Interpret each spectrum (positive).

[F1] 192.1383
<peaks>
[119.049,100] = C8H7O+ loss of C4H11N
[192.138,93] = C12H18NO+ (precursor)
[100.076,6] = C5H10NO+ loss of C7H8
[109.065,3]
[91.054,2]
</peaks>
Composition C12H18NO+; not identified further. Class: Benzene and substituted derivatives. Confidence 1.00. RT = 74 s

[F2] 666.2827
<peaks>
[97.029,100] = C5H5O2+
[159.065,84] = C7H11O4+
[87.044,77] = C4H7O2+
[99.044,65] = C5H7O2+
[211.061,49] = C10H11O5+
[115.039,47] = C5H7O3+
[85.029,39] = C4H5O2+
[127.039,38] = C6H7O3+
[145.050,38] = C6H9O4+
[309.118,34] = C12H21O9+
[173.081,26] = C8H13O4+
[111.044,19] = C6H7O2+
[191.092,17] = C8H15O5+
[177.076,14] = C7H13O5+
[229.071,10] = C10H13O6+
[139.039,9] = C7H7O3+
[141.054,9] = C7H9O3+
[127.075,9] = C7H11O2+
[273.097,8] = C12H17O7+
[223.060,8] = C11H11O5+
[157.050,8] = C7H9O4+
[265.092,7] = C10H17O8+
[113.060,7] = C6H9O2+
[109.029,6] = C6H5O2+
[81.034,5] = C5H5O+
[169.049,5] = C8H9O4+
[155.034,5] = C7H7O4+
[75.044,4] = C3H7O2+
[133.050,4]
[163.061,3]
[184.875,3]
[155.054,3]
[639.046,3]
[225.778,3]
[129.055,3]
[173.184,3]
</peaks>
C25H48NO19+; most likely C25H44O19 as [M+NH4]+. No structure assigned. Class: Organooxygen compounds. Confidence 0.98. RT = 75 s

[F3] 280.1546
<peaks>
[280.155,100] = C15H22NO4+ (precursor)
[162.092,4] = C10H12NO+ loss of C5H10O3
[262.105,3]
[262.145,3]
[216.139,2] = C14H18NO+ loss of CH2O2 + H2O
[262.180,1]
[263.101,1]
[83.049,1] = C5H7O+ loss of C10H15NO3
[234.150,1] = C14H20NO2+ loss of CH2O2
[126.091,1] = C7H12NO+ loss of C8H10O3
[101.060,1] = C5H9O2+ loss of C10H13NO2
[248.092,1]
[99.044,1] = C5H7O2+ loss of C10H15NO2
[244.098,1]
[234.113,1] = C13H16NO3+ loss of C2H6O
[190.087,1] = C11H12NO2+ loss of C4H10O2
[180.102,1] = C10H14NO2+ loss of C5H8O2
[206.118,1] = C12H16NO2+ loss of C3H6O2
[220.097,1] = C12H14NO3+ loss of C3H8O
[221.093,1]
[124.076,1] = C7H10NO+ loss of C8H12O3
[262.073,1]
[95.049,1] = C6H7O+ loss of C9H15NO3
[216.103,1] = C13H14NO2+ loss of C2H8O2
[244.135,1]
[248.114,1]
[127.039,1] = C6H7O3+ loss of C9H15NO
[218.118,1] = C13H16NO2+ loss of C2H6O2
[97.028,1] = C5H5O2+ loss of C10H17NO2
[113.060,1] = C6H9O2+ loss of C9H13NO2
[220.133,1] = C13H18NO2+ loss of C2H4O2
[109.065,1] = C7H9O+ loss of C8H13NO3
[139.039,1] = C7H7O3+ loss of C8H15NO
[111.044,1] = C6H7O2+ loss of C9H15NO2
[185.045,1]
[190.122,1] = C12H16NO+ loss of C3H6O3
</peaks>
Composition C15H22NO4+; not identified further. Confidence 0.98. RT = 76 s

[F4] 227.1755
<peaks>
[100.112,100] = C6H14N+ loss of C6H9NO2
[227.176,49] = C12H23N2O2+ (precursor)
[209.165,33] = C12H21N2O+ loss of H2O
[83.086,4]
</peaks>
Composition C12H23N2O2+; not identified further. Confidence 1.00. RT = 77 s

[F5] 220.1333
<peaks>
[220.134,100] = C13H18NO2+ (precursor)
[126.055,57] = C6H8NO2+ loss of C7H10
[84.045,34] = C4H6NO+ loss of C9H12O
[132.102,24] = C6H14NO2+ loss of C7H4
[128.071,20] = C6H10NO2+ loss of C7H8
[170.081,18]
[88.076,14] = C4H10NO+ loss of C9H8O
[188.092,11]
[111.044,11] = C6H7O2+ loss of C7H11N
[136.062,9]
[110.060,5] = C6H8NO+ loss of C7H10O
[83.049,5] = C5H7O+ loss of C8H11NO
[138.092,5] = C8H12NO+ loss of C5H6O
[126.091,4] = C7H12NO+ loss of C6H6O
[113.060,4] = C6H9O2+ loss of C7H9N
[202.124,4]
[152.071,4] = C8H10NO2+ loss of C5H8
[174.128,3] = C12H16N+ loss of CH2O2
[114.091,3] = C6H12NO+ loss of C7H6O
[86.060,3] = C4H8NO+ loss of C9H10O
[98.060,2] = C5H8NO+ loss of C8H10O
[97.065,2]
[100.076,2]
[202.107,2]
[97.029,2]
[142.086,2]
[146.081,2]
[82.065,2]
[167.071,2]
[112.076,2]
[185.081,2]
[218.027,2]
[99.044,2]
[142.049,2]
[85.065,1]
[85.028,1]
</peaks>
Composition C13H18NO2+; not identified further. Confidence 0.98. RT = 78 s

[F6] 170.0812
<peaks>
[128.071,100] = C6H10NO2+ loss of C2H2O
[111.044,67] = C6H7O2+ loss of C2H5NO
[83.049,33] = C5H7O+ loss of C3H5NO2
[110.060,26] = C6H8NO+ loss of C2H4O2
[152.071,17] = C8H10NO2+ loss of H2O
[82.065,17] = C5H8N+ loss of C3H4O3
[170.082,16] = C8H12NO3+ (precursor)
[84.045,13] = C4H6NO+ loss of C4H6O2
[86.060,9] = C4H8NO+ loss of C4H4O2
[124.076,9] = C7H10NO+ loss of CH2O2
[98.060,8] = C5H8NO+ loss of C3H4O2
[110.097,5]
[126.055,5] = C6H8NO2+ loss of C2H4O
[153.091,5]
[100.076,4] = C5H10NO+ loss of C3H2O2
[125.060,4]
[112.076,3]
[142.086,3]
[138.055,3]
[152.143,3]
[152.107,3]
[138.091,3]
[153.055,3]
[102.046,2]
[96.081,2]
[84.081,2]
[101.042,2]
[95.049,2]
</peaks>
Composition C8H12NO3+; not identified further. Confidence 1.00. RT = 81 s

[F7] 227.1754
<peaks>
[100.112,100] = C6H14N+ loss of C6H9NO2
[227.176,48] = C12H23N2O2+ (precursor)
[209.165,33] = C12H21N2O+ loss of H2O
[83.086,4] = C6H11+ loss of C6H12N2O2
</peaks>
Composition C12H23N2O2+; not identified further. Confidence 1.00. RT = 84 s

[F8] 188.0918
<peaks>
[128.071,100] = C6H10NO2+ loss of C2H4O2
[146.081,63] = C6H12NO3+ loss of C2H2O
[114.055,37] = C5H8NO2+ loss of C3H6O2
[156.066,30] = C7H10NO3+ loss of CH4O
[126.055,20] = C6H8NO2+ loss of C2H6O2
[84.045,20] = C4H6NO+ loss of C4H8O3
[111.044,18] = C6H7O2+ loss of C2H7NO2
[86.060,17] = C4H8NO+ loss of C4H6O3
[170.081,13] = C8H12NO3+ loss of H2O
[188.092,12] = C8H14NO4+ (precursor)
[96.045,12] = C5H6NO+ loss of C3H8O3
[83.049,7] = C5H7O+ loss of C3H7NO3
[142.086,6] = C7H12NO2+ loss of CH2O2
[98.060,6] = C5H8NO+ loss of C3H6O3
[110.060,5] = C6H8NO+ loss of C2H6O3
[129.055,5] = C6H9O3+ loss of C2H5NO
[82.029,4]
[82.065,3]
[152.071,3]
[142.050,3]
[97.029,3]
[124.076,2]
[138.092,2]
[100.076,2]
</peaks>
Composition C8H14NO4+; not identified further. Class: Organooxygen compounds. Confidence 1.00. RT = 84 s

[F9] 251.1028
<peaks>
[251.103,100] = C12H15N2O4+ (precursor)
[233.093,14] = C12H13N2O3+ loss of H2O
[161.108,12] = C10H13N2+ loss of C2H2O4
[189.102,9] = C11H13N2O+ loss of CH2O3
[233.130,6]
[188.092,4]
[174.076,3] = C7H12NO4+ loss of C5H3N
[156.066,3] = C7H10NO3+ loss of C5H5NO
[207.113,2] = C11H15N2O2+ loss of CO2
[146.082,2] = C6H12NO3+ loss of C6H3NO
[128.071,2] = C6H10NO2+ loss of C6H5NO2
[146.097,1] = C10H12N+ loss of C2H3NO4
[123.081,1] = C8H11O+ loss of C4H4N2O3
[215.082,1] = C12H11N2O2+ loss of 2 H2O
[132.066,1] = C5H10NO3+ loss of C7H5NO
[234.113,1]
[145.101,1] = C11H13+ loss of CH2N2O4
[142.050,1] = C6H8NO3+ loss of C6H7NO
[191.082,1] = C10H11N2O2+ loss of C2H4O2
[95.049,1] = C6H7O+ loss of C6H8N2O3
[107.086,1] = C8H11+ loss of C4H4N2O4
[101.060,1] = C5H9O2+ loss of C7H6N2O2
[123.044,1] = C7H7O2+ loss of C5H8N2O2
[159.117,1]
[191.106,1]
[91.054,1] = C7H7+ loss of C5H8N2O4
[163.112,1]
[190.087,1] = C11H12NO2+ loss of CH3NO2
[233.154,1]
[206.081,1] = C11H12NO3+ loss of CH3NO
[205.099,1]
[81.034,1] = C5H5O+ loss of C7H10N2O3
[206.118,1]
[133.101,1] = C10H13+ loss of C2H2N2O4
[119.086,1] = C9H11+ loss of C3H4N2O4
[234.076,1] = C12H12NO4+ loss of NH3
</peaks>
Composition C12H15N2O4+; not identified further. Confidence 0.99. RT = 85 s

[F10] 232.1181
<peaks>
[138.055,100] = C7H8NO2+ loss of C3H10O3
[172.097,60] = C8H14NO3+ loss of C2H4O2
[154.087,53] = C8H12NO2+ loss of C2H6O3
[140.071,49] = C7H10NO2+ loss of C3H8O3
[126.055,43] = C6H8NO2+ loss of C4H10O3
[98.060,37] = C5H8NO+ loss of C5H10O4
[214.108,29] = C10H16NO4+ loss of H2O
[84.045,27] = C4H6NO+ loss of C6H12O4
[182.081,25] = C9H12NO3+ loss of CH6O2
[127.076,23] = C7H11O2+ loss of C3H7NO3
[126.092,22] = C7H12NO+ loss of C3H6O4
[109.065,21] = C7H9O+ loss of C3H9NO4
[154.050,21] = C7H8NO3+ loss of C3H10O2
[102.055,21] = C4H8NO2+ loss of C6H10O3
[111.044,21] = C6H7O2+ loss of C4H11NO3
[80.050,21] = C5H6N+ loss of C5H12O5
[168.066,21] = C8H10NO3+ loss of C2H8O2
[155.071,19] = C8H11O3+ loss of C2H7NO2
[196.097,17] = C10H14NO3+ loss of 2 H2O
[136.076,15] = C8H10NO+ loss of C2H8O4
[143.070,15] = C7H11O3+ loss of C3H7NO2
[152.071,15] = C8H10NO2+ loss of C2H8O3
[190.108,14] = C8H16NO4+ loss of C2H2O
[128.071,13] = C6H10NO2+ loss of C4H8O3
[96.045,13] = C5H6NO+ loss of C5H12O4
[168.102,13] = C9H14NO2+ loss of CH2O2 + H2O
[112.076,12] = C6H10NO+ loss of C4H8O4
[99.044,12] = C5H7O2+ loss of C5H11NO3
[108.081,12] = C7H10N+ loss of C3H8O5
[158.082,12] = C7H12NO3+ loss of C3H6O2
[110.060,12] = C6H8NO+ loss of C4H10O4
[200.092,12] = C9H14NO4+ loss of CH4O
[137.060,11] = C8H9O2+ loss of C2H9NO3
[164.071,11] = C9H10NO2+ loss of CH8O3
[95.049,9] = C6H7O+ loss of C4H11NO4
[113.060,9] = C6H9O2+ loss of C4H9NO3
</peaks>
Composition C10H18NO5+; not identified further. Confidence 1.00. RT = 86 s

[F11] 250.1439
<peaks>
[250.144,100] = C14H20NO3+ (precursor)
[126.055,7] = C6H8NO2+ loss of C8H12O
[138.055,7] = C7H8NO2+ loss of C7H12O
[232.097,5]
[176.107,5] = C11H14NO+ loss of C3H6O2
[232.136,4]
[168.066,3] = C8H10NO3+ loss of C6H10
[113.060,3] = C6H9O2+ loss of C8H11NO
[204.101,3] = C12H14NO2+ loss of C2H6O
[190.122,2] = C12H16NO+ loss of C2H4O2
[98.060,2] = C5H8NO+ loss of C9H12O2
[141.055,2] = C7H9O3+ loss of C7H11N
[140.071,2] = C7H10NO2+ loss of C7H10O
[111.044,2] = C6H7O2+ loss of C8H13NO
[232.117,2]
[84.045,2] = C4H6NO+ loss of C10H14O2
[204.137,2]
[158.082,2] = C7H12NO3+ loss of C7H8
[206.117,2] = C12H16NO2+ loss of C2H4O
[218.102,2]
[112.075,2] = C6H10NO+ loss of C8H10O2
[190.087,2] = C11H12NO2+ loss of C3H8O
[232.171,1]
[115.076,1] = C6H11O2+ loss of C8H9NO
[172.097,1] = C8H14NO3+ loss of C6H6
[186.076,1]
[182.082,1] = C9H12NO3+ loss of C5H8
[132.066,1] = C5H10NO3+ loss of C9H10
[156.066,1] = C7H10NO3+ loss of C7H10
[124.076,1] = C7H10NO+ loss of C7H10O2
[162.092,1] = C10H12NO+ loss of C4H8O2
[97.065,1] = C6H9O+ loss of C8H11NO2
[218.082,1]
[95.049,1] = C6H7O+ loss of C8H13NO2
[200.092,1]
[129.055,1] = C6H9O3+ loss of C8H11N
</peaks>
Composition C14H20NO3+; not identified further. Confidence 0.99. RT = 88 s

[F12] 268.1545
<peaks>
[268.155,100] = C14H22NO4+ (precursor)
[133.050,16] = C5H9O4+ loss of C9H13N
[101.024,10] = C4H5O3+ loss of C10H17NO
[83.049,10] = C5H7O+ loss of C9H15NO3
[250.144,4] = C14H20NO3+ loss of H2O
[208.133,3] = C12H18NO2+ loss of C2H4O2
[194.117,3] = C11H16NO2+ loss of C3H6O2
[215.092,3]
[233.100,2]
[250.109,2]
[222.149,2] = C13H20NO2+ loss of CH2O2
[201.076,2]
[183.065,2] = C9H11O4+ loss of C5H11N
[141.055,2] = C7H9O3+ loss of C7H13NO
[95.049,2] = C6H7O+ loss of C8H15NO3
[127.039,1] = C6H7O3+ loss of C8H15NO
[123.044,1] = C7H7O2+ loss of C7H15NO2
[99.044,1] = C5H7O2+ loss of C9H15NO2
[250.071,1]
[204.138,1] = C13H18NO+ loss of CH2O2 + H2O
[222.113,1] = C12H16NO3+ loss of C2H6O
[208.097,1] = C11H14NO3+ loss of C3H8O
[87.044,1] = C4H7O2+ loss of C10H15NO2
[223.108,1]
[232.098,1]
[187.060,1]
[251.102,1]
[111.044,1] = C6H7O2+ loss of C8H15NO2
[155.071,1] = C8H11O3+ loss of C6H11NO
[148.112,1] = C10H14N+ loss of C4H8O4
[97.028,1] = C5H5O2+ loss of C9H17NO2
[162.092,1] = C10H12NO+ loss of C4H10O3
[148.076,1] = C9H10NO+ loss of C5H12O3
[110.060,1] = C6H8NO+ loss of C8H14O3
[236.092,1]
[159.066,1] = C7H11O4+ loss of C7H11N
</peaks>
Composition C14H22NO4+; not identified further. Confidence 1.00. RT = 89 s

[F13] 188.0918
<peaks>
[128.071,100] = C6H10NO2+ loss of C2H4O2
[146.081,80] = C6H12NO3+ loss of C2H2O
[114.055,43] = C5H8NO2+ loss of C3H6O2
[156.066,38] = C7H10NO3+ loss of CH4O
[86.060,18] = C4H8NO+ loss of C4H6O3
[96.044,13] = C5H6NO+ loss of C3H8O3
[188.092,10] = C8H14NO4+ (precursor)
[82.029,4] = C4H4NO+ loss of C4H10O3
[129.055,4]
[111.044,4]
[98.060,3]
[84.045,3]
[170.081,3]
[126.055,3]
[142.050,3]
</peaks>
Composition C8H14NO4+; not identified further. Class: Organooxygen compounds. Confidence 1.00. RT = 90 s

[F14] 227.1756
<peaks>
[100.112,100] = C6H14N+ loss of C6H9NO2
[227.176,49] = C12H23N2O2+ (precursor)
[209.165,32] = C12H21N2O+ loss of H2O
[83.086,4] = C6H11+ loss of C6H12N2O2
</peaks>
Composition C12H23N2O2+; not identified further. Confidence 1.00. RT = 90 s

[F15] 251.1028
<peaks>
[251.103,100] = C12H15N2O4+ (precursor)
[233.093,15] = C12H13N2O3+ loss of H2O
[161.108,13] = C10H13N2+ loss of C2H2O4
[189.102,10] = C11H13N2O+ loss of CH2O3
[174.076,6] = C7H12NO4+ loss of C5H3N
[188.092,5]
[156.066,4] = C7H10NO3+ loss of C5H5NO
[233.129,4]
[146.081,3] = C6H12NO3+ loss of C6H3NO
[132.066,3] = C5H10NO3+ loss of C7H5NO
[128.071,3] = C6H10NO2+ loss of C6H5NO2
[207.113,2] = C11H15N2O2+ loss of CO2
[142.050,2] = C6H8NO3+ loss of C6H7NO
[215.082,1] = C12H11N2O2+ loss of 2 H2O
[146.096,1] = C10H12N+ loss of C2H3NO4
[190.087,1] = C11H12NO2+ loss of CH3NO2
[123.081,1] = C8H11O+ loss of C4H4N2O3
[205.098,1] = C11H13N2O2+ loss of CH2O2
[101.060,1] = C5H9O2+ loss of C7H6N2O2
[114.055,1] = C5H8NO2+ loss of C7H7NO2
[234.113,1]
[145.102,1] = C11H13+ loss of CH2N2O4
[109.065,1] = C7H9O+ loss of C5H6N2O3
[96.045,1] = C5H6NO+ loss of C7H9NO3
[219.113,1]
[138.055,1]
[234.076,1]
[233.055,1]
[95.049,1]
[119.086,1]
[152.071,1]
</peaks>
Composition C12H15N2O4+; not identified further. Confidence 0.99. RT = 91 s

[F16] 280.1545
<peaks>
[280.155,100] = C15H22NO4+ (precursor)
[262.145,3] = C15H20NO3+ loss of H2O
[262.105,3]
[263.098,2]
[220.132,2]
[234.149,2] = C14H20NO2+ loss of CH2O2
[163.087,1]
[234.113,1] = C13H16NO3+ loss of C2H6O
[212.092,1] = C10H14NO4+ loss of C5H8
[262.181,1]
[159.059,1]
[83.049,1] = C5H7O+ loss of C10H15NO3
[192.102,1] = C11H14NO2+ loss of C4H8O2
[111.044,1] = C6H7O2+ loss of C9H15NO2
[248.092,1]
[220.098,1] = C12H14NO3+ loss of C3H8O
[134.096,1] = C9H12N+ loss of C6H10O4
[216.139,1] = C14H18NO+ loss of CH2O2 + H2O
[110.060,1] = C6H8NO+ loss of C9H14O3
[164.071,1] = C9H10NO2+ loss of C6H12O2
[206.118,1] = C12H16NO2+ loss of C3H6O2
[127.039,1] = C6H7O3+ loss of C9H15NO
[182.118,1] = C10H16NO2+ loss of C5H6O2
[227.092,1]
[124.076,1] = C7H10NO+ loss of C8H12O3
[235.108,1]
[101.060,1] = C5H9O2+ loss of C10H13NO2
[206.081,1] = C11H12NO3+ loss of C4H10O
[113.060,1] = C6H9O2+ loss of C9H13NO2
[218.118,1] = C13H16NO2+ loss of C2H6O2
[99.044,1] = C5H7O2+ loss of C10H15NO2
[141.055,1] = C7H9O3+ loss of C8H13NO
[195.065,1] = C10H11O4+ loss of C5H11N
[244.135,1]
[109.065,1] = C7H9O+ loss of C8H13NO3
[178.086,1] = C10H12NO2+ loss of C5H10O2
</peaks>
Composition C15H22NO4+; not identified further. Confidence 0.90. RT = 91 s

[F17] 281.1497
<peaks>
[281.151,100] = C14H21N2O4+ (precursor)
[263.140,26] = C14H19N2O3+ loss of H2O
[245.129,22] = C14H17N2O2+ loss of 2 H2O
[263.104,4]
[123.079,4]
[122.071,2]
[117.055,2] = C5H9O3+ loss of C9H12N2O
[141.055,2] = C7H9O3+ loss of C7H12N2O
[264.129,1]
[127.039,1] = C6H7O3+ loss of C8H14N2O
[153.055,1] = C8H9O3+ loss of C6H12N2O
[264.088,1]
[221.130,1]
[95.049,1]
[125.060,1]
[235.108,1]
[237.125,1]
[109.065,1]
[249.088,1]
[219.114,1]
[219.150,1]
[245.010,1]
[245.090,1]
[139.039,1]
[221.093,1]
[87.044,1]
[105.070,1]
[133.101,1]
[236.092,1]
[218.082,1]
[217.098,1]
[97.065,1]
[123.044,1]
[99.044,1]
[245.150,1]
[107.086,1]
</peaks>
Composition C14H21N2O4+; not identified further. Confidence 0.95. RT = 95 s

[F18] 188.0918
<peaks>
[128.071,100] = C6H10NO2+ loss of C2H4O2
[146.081,79] = C6H12NO3+ loss of C2H2O
[114.055,44] = C5H8NO2+ loss of C3H6O2
[156.066,42] = C7H10NO3+ loss of CH4O
[86.060,18] = C4H8NO+ loss of C4H6O3
[96.044,13] = C5H6NO+ loss of C3H8O3
[188.092,12] = C8H14NO4+ (precursor)
[126.055,6] = C6H8NO2+ loss of C2H6O2
[84.045,5] = C4H6NO+ loss of C4H8O3
[111.044,5] = C6H7O2+ loss of C2H7NO2
[82.029,5] = C4H4NO+ loss of C4H10O3
[170.081,4] = C8H12NO3+ loss of H2O
[129.055,4]
[98.060,4]
[142.050,3]
[83.049,2]
</peaks>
Composition C8H14NO4+; not identified further. Class: Organooxygen compounds. Confidence 1.00. RT = 96 s

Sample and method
MS platform: Q Exactive
Study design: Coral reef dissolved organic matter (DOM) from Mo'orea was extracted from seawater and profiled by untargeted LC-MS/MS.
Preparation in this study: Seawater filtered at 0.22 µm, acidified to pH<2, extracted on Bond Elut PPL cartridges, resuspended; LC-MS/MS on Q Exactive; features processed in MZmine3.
Method: Q Exactive LC-MS/MS, PPL extract
Run type: standard
Data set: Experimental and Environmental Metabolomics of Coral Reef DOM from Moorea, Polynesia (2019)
